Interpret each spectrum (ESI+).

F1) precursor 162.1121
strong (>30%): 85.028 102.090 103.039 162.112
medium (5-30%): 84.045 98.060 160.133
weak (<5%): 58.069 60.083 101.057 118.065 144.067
Composition C7H16NO3+; not identified further. RT = 0.3 min.
Peak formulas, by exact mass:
- 84.045 C4H6NO+
- 85.028 C4H5O2+
- 98.060 C5H8NO+
- 102.090 C5H12NO+
- 103.039 C4H7O3+
- 162.112 C7H16NO3+ (precursor)

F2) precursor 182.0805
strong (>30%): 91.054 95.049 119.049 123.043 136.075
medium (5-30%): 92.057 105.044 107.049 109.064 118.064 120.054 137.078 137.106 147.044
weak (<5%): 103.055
Level 2: Tyrosine | C9H11NO3 | [M+H]+ | NC(Cc1ccc(O)cc1)C(=O)O. RT = 0.4 min.
Peak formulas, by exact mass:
- 91.054 C7H7+ benzyl/tropylium
- 95.049 C6H7O+
- 103.055 C8H7+
- 107.049 C7H7O+ hydroxybenzyl
- 109.064 C7H9O+
- 118.064 C8H8N+
- 119.049 C8H7O+
- 123.043 C7H7O2+
- 136.075 C8H10NO+ tyrosine immonium
- 147.044 C9H7O2+

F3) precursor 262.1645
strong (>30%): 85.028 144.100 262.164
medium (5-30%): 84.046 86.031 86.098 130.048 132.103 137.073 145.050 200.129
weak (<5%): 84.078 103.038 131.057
[M+H]+ of CAR 5:0;O, C12H23NO5 (rule-based lipid annotation). RT = 0.4 min.
Peak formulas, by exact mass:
- 85.028 C4H5O2+
- 103.038 C4H7O3+
- 130.048 C5H8NO3+
- 132.103 C6H14NO2+
- 144.100 C7H14NO2+
- 145.050 C6H9O4+
- 200.129 C10H18NO3+
- 262.164 C12H24NO5+ (precursor)

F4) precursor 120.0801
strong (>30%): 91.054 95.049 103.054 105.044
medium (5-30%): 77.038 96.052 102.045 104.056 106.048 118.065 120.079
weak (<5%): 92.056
Composition C8H10N+; not identified further. RT = 0.6 min.
Peak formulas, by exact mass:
- 77.038 C6H5+
- 91.054 C7H7+
- 103.054 C8H7+
- 120.079 C8H10N+ (precursor)

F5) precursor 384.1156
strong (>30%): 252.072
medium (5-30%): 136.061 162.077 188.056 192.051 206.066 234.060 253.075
S-N6-succinyladenosine, C14H17N5O8, [M+H]+, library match (level 2). SMILES O=C(O)CC(Nc1ncnc2c1ncn2C1OC(CO)C(O)C1O)C(=O)O. Belongs to Purine nucleosides. RT = 0.7 min.
Peak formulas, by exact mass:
- 162.077 C7H8N5+
- 252.072 C9H10N5O4+

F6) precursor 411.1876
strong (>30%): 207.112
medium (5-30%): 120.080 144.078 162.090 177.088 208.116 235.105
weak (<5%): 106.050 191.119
C18H27N4O7+; most likely C18H26N4O7 as [M+H]+. No structure assigned. Likely class: Polypeptides. RT = 0.9 min.
Peak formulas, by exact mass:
- 106.050 C3H8NO3+
- 120.080 C8H10N+
- 162.090 C10H12NO+
- 191.119 C11H15N2O+
- 207.112 C11H15N2O2+
Candidates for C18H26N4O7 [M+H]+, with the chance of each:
- CC(NC(=O)C(Cc1ccccc1)NC(=O)C(N)CO)C(=O)NC(CO)C(=O)O (in silico) 13%
- not listed 87%

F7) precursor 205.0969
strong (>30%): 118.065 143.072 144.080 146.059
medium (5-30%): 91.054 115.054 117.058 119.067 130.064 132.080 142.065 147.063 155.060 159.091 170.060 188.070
Putatively Tryptophan (C11H12N2O2, [M+H]+): NC(Cc1c[nH]c2ccccc12)C(=O)O. RT = 0.9 min.
Peak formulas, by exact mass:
- 91.054 C7H7+
- 115.054 C9H7+
- 118.065 C8H8N+
- 130.064 C9H8N+ indolylmethyl (quinolinium)
- 132.080 C9H10N+
- 142.065 C10H8N+
- 144.080 C10H10N+
- 146.059 C9H8NO+
- 159.091 C10H11N2+ tryptophan immonium
- 170.060 C11H8NO+
- 188.070 C11H10NO2+

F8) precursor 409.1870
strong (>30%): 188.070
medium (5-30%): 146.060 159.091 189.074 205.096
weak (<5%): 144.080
Composition C22H25N4O4+; not identified further. Likely class: Indoles and derivatives. RT = 0.9 min.
Peak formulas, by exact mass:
- 144.080 C10H10N+
- 146.060 C9H8NO+
- 159.091 C10H11N2+
- 188.070 C11H10NO2+
- 205.096 C11H13N2O2+
Candidates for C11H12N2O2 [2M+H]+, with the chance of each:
- Tryptophan, NC(Cc1c[nH]c2ccccc12)C(=O)O 30%
- not listed 70%

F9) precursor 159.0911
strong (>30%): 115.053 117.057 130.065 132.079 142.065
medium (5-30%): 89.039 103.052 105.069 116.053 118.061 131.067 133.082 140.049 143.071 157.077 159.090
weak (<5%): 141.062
C10H11N2+; most likely C10H10N2 as [M+H]+. No structure assigned. Likely class: Indoles and derivatives. RT = 1.0 min.
Peak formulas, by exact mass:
- 89.039 C7H5+
- 103.052 C8H7+
- 105.069 C8H9+
- 115.053 C9H7+
- 130.065 C9H8N+
- 132.079 C9H10N+
- 142.065 C10H8N+
- 159.090 C10H11N2+ (precursor)
Candidates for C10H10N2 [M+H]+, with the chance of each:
- 1,2,3,4-tetrahydropyrrolo[2,3-b]indole, c1ccc2c3c([nH]c2c1)NCC3 39%
- 3-(aziridin-2-yl)-1H-indole, c1ccc2c(C3CN3)c[nH]c2c1 10%
- 2-(1H-indol-3-yl)ethanimine, N=CCc1c[nH]c2ccccc12 6%
- not listed 45%

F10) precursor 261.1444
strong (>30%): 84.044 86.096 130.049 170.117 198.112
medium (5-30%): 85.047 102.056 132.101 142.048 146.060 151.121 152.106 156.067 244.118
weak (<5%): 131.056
Putatively gamma-Glutamylleucine (C11H20N2O5, [M+H]+): CC(C)CC(N=C(O)CCC(N)C(=O)O)C(=O)O No standard was run, so an isomer is possible. Belongs to Organic acids and derivatives > Carboxylic acids and derivatives. RT = 1.0 min.
Peak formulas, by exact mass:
- 84.044 C4H6NO+
- 86.096 C5H12N+
- 130.049 C5H8NO3+
- 132.101 C6H14NO2+
- 152.106 C9H14NO+
- 170.117 C9H16NO2+
- 198.112 C10H16NO3+

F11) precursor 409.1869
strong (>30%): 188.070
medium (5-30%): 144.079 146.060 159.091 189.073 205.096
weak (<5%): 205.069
Composition C22H25N4O4+; not identified further. Likely class: Indoles and derivatives. RT = 1.0 min.
Peak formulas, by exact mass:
- 144.079 C10H10N+
- 146.060 C9H8NO+
- 159.091 C10H11N2+
- 188.070 C11H10NO2+
- 205.096 C11H13N2O2+
Candidates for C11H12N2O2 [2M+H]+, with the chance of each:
- Tryptophan, NC(Cc1c[nH]c2ccccc12)C(=O)O 30%
- not listed 70%

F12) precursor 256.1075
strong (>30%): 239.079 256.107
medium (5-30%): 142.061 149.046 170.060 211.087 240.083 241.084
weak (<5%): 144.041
Best ion formula, uncertain: C14H14N3O2+. RT = 1.2 min.
Peak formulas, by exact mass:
- 142.061 C5H8N3O2+
- 170.060 C11H8NO+
- 211.087 C13H11N2O+
- 239.079 C14H11N2O2+
- 256.107 C14H14N3O2+ (precursor)

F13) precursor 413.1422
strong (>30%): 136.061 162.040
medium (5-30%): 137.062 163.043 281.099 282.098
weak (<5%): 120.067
[M+H]+, C15H20N6O8, CC(O)C(NC(=O)Nc1ncnc2c1ncn2C1OC(CO)C(O)C1O)C(=O)O, N6-Threonylcarbamoyladenosine [level 2]. Belongs to Nucleosides, nucleotides, and analogues > Purine nucleosides. RT = 2.4 min.
Peak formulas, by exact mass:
- 281.099 C10H13N6O4+

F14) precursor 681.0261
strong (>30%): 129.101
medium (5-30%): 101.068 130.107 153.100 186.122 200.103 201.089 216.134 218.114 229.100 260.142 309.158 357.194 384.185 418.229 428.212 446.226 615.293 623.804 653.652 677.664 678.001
No annotation. RT = 3.1 min

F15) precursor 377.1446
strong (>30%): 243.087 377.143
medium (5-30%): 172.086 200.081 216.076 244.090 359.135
[M+H]+, C17H20N4O6, Cc1cc2nc3c(O)nc(=O)nc-3n(CC(O)C(O)C(O)CO)c2cc1C, Riboflavin [level 2]. RT = 3.3 min.
Peak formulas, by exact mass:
- 172.086 C10H10N3+
- 200.081 C11H10N3O+
- 216.076 C11H10N3O2+
- 377.143 C17H21N4O6+ (precursor)

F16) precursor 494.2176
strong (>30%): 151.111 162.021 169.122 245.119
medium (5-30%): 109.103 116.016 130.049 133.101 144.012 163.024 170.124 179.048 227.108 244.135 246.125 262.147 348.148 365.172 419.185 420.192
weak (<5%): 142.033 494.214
C20H36N3O9S+; most likely C20H35N3O9S as [M+H]+. No structure assigned. RT = 3.5 min.
Peak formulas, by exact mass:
- 116.016 C4H6NOS+
- 130.049 C5H8NO3+
- 133.101 C10H13+
- 151.111 C10H15O+
- 162.021 C5H8NO3S+
- 169.122 C10H17O2+
- 244.135 C12H22NO2S+
- 245.119 C12H21O3S+
- 262.147 C12H24NO3S+
- 365.172 C15H29N2O6S+
- 419.185 C18H31N2O7S+
- 420.192 C17H30N3O9+
- 494.214 C20H36N3O9S+ (precursor)
Candidates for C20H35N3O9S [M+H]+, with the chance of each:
- NC(CCC(=O)NC(CSC(CCCCCCCO)CC(=O)O)C(=O)NCC(=O)O)C(=O)O (in silico) 18%
- not listed 82%

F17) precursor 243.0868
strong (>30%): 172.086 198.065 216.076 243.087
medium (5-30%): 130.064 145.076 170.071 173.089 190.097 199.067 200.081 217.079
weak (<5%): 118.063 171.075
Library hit: lumichrome; C12H10N4O2; [M+H]+; Cc1cc2nc3nc(O)nc(O)c3nc2cc1C. Belongs to Pteridines and derivatives. RT = 4.0 min.
Peak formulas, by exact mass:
- 118.063 C8H8N+
- 130.064 C9H8N+
- 145.076 C9H9N2+
- 170.071 C10H8N3+
- 172.086 C10H10N3+
- 198.065 C11H8N3O+
- 200.081 C11H10N3O+
- 216.076 C11H10N3O2+
- 243.087 C12H11N4O2+ (precursor)

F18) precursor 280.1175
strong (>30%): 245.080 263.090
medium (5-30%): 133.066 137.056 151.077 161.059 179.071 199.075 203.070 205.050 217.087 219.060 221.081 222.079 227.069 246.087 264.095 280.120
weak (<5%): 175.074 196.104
Composition C14H18NO5+; not identified further. RT = 4.4 min.
Peak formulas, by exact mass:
- 161.059 C10H9O2+
- 175.074 C11H11O2+
- 199.075 C13H11O2+
- 203.070 C12H11O3+
- 205.050 C11H9O4+
- 217.087 C13H13O3+
- 221.081 C12H13O4+
- 227.069 C14H11O3+
- 245.080 C14H13O4+
- 263.090 C14H15O5+

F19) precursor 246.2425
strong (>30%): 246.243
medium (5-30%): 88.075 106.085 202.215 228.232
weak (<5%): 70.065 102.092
Composition C14H32NO2+; not identified further. RT = 5.1 min.
Peak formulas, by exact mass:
- 202.215 C12H28NO+
- 228.232 C14H30NO+
- 246.243 C14H32NO2+ (precursor)

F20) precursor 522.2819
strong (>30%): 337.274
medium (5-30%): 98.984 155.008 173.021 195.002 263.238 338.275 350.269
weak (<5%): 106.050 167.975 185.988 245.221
Composition C24H45NO9P+; not identified further. Likely class: Glycerophospholipids. RT = 6.6 min.
Peak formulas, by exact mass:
- 98.984 H4O4P+
- 106.050 C3H8NO3+
- 155.008 C3H8O5P+
- 173.021 C3H10O6P+
- 337.274 C21H37O3+
- 350.269 C21H36NO3+

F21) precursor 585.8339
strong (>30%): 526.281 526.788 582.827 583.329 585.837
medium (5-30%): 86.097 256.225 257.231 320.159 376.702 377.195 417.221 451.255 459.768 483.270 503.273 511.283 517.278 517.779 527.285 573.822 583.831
Unknown. RT = 8.0 min

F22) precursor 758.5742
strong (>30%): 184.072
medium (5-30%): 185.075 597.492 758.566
Lipid PC 34:2 (C42H80NO8P, [M+H]+); chains and positions are not fixed. RT = 9.3 min.
Peak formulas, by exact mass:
- 184.072 C5H15NO4P+
- 758.566 C42H81NO8P+ (precursor)

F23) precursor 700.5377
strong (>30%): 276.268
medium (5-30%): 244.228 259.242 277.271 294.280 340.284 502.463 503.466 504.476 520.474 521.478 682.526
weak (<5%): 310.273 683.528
Lipid HexCer 33:2;O3 (C39H73NO9, [M+H]+); chains and positions are not fixed. RT = 9.6 min.
Peak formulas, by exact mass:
- 244.228 C14H30NO2+
- 259.242 C19H31+
- 276.268 C19H34N+
- 294.280 C19H36NO+
- 310.273 C19H36NO2+
- 340.284 C20H38NO3+
- 502.463 C33H60NO2+
- 504.476 C33H62NO2+
- 520.474 C33H62NO3+
- 682.526 C39H72NO8+

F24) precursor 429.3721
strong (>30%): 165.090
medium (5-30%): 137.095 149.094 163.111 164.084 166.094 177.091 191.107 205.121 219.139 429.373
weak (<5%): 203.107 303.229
Composition C29H49O2+; not identified further. Likely class: Prenol lipids. RT = 9.8 min.
Peak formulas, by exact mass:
- 137.095 C9H13O+
- 163.111 C11H15O+
- 165.090 C10H13O2+
- 177.091 C11H13O2+
- 191.107 C12H15O2+
- 203.107 C13H15O2+
- 205.121 C13H17O2+
- 303.229 C20H31O2+
- 429.373 C29H49O2+ (precursor)
Candidates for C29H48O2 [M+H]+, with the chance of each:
- Cc1c(C)c2c(c(C)c1O)CCC(C)(C=CCC(C)CCCC(C)CCCC(C)C)O2 26%
- not listed 74%

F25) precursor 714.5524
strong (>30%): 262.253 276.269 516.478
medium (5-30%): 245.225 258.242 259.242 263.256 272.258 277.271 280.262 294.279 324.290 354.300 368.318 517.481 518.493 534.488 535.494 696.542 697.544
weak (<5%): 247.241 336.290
C40H76NO9+; most likely C40H75NO9 as [M+H]+. No structure assigned. Likely class: Sphingolipids. RT = 9.9 min.
Peak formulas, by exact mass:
- 245.225 C18H29+
- 247.241 C18H31+
- 258.242 C15H32NO2+
- 259.242 C19H31+
- 262.253 C18H32N+
- 272.258 C16H34NO2+
- 276.269 C19H34N+
- 280.262 C18H34NO+
- 294.279 C19H36NO+
- 324.290 C20H38NO2+
- 336.290 C21H38NO2+
- 354.300 C21H40NO3+
- 516.478 C34H62NO2+
- 518.493 C34H64NO2+
- 534.488 C34H64NO3+
- 696.542 C40H74NO8+

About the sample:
Source given for the study: food metagenome
Mass spectrometer: maXis
Extract: ethanol
Method: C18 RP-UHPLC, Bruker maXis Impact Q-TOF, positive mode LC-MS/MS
Material: food and beverage
Project: Global Foodomics dataset 3500
MassIVE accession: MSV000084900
